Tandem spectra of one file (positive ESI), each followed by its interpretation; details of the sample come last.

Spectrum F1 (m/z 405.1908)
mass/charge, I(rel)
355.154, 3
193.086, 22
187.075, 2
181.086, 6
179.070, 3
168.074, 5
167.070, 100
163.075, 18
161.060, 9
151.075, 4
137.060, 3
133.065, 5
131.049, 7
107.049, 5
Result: The ion is C22H29O7+. Retention 189 s.
Peak formulas, by exact mass: 193.086: C11H13O3+; 181.086: C10H13O3+; 167.070: C9H11O3+; 163.075: C10H11O2+; 161.060: C10H9O2+; 133.065: C9H9O+; 131.049: C9H7O+; 107.049: C7H7O+

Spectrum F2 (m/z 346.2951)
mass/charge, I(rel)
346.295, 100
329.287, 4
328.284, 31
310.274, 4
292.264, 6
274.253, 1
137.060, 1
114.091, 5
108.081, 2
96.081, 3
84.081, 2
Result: C19H40NO4+; most likely C19H39NO4 as [M+H]+. No structure assigned. Retention 189 s.
Peak formulas, by exact mass: 346.295: precursor; 328.284: C19H38NO3+ (H2O lost); 310.274: C19H36NO2+ (2 H2O lost); 292.264: C19H34NO+ (3 H2O lost); 114.091: C6H12NO+; 108.081: C7H10N+; 96.081: C6H10N+; 84.081: C5H10N+

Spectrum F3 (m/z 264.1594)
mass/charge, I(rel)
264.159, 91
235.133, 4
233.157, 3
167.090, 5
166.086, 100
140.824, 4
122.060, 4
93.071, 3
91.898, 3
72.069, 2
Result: The ion is C15H22NO3+. Retention 188 s.
Peak formulas, by exact mass: 264.159: precursor; 166.086: C9H12NO2+ (C6H10O lost); 122.060: C7H8NO+ (C8H14O2 lost)

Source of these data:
MS platform: Q Exactive
Study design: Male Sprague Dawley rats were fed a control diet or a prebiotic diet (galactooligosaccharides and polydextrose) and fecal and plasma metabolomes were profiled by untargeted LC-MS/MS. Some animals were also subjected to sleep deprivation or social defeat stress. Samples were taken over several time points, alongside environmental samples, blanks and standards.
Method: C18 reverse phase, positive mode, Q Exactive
Run type: blank
Study: ONR Primary - Stool and Plasma
Keywords: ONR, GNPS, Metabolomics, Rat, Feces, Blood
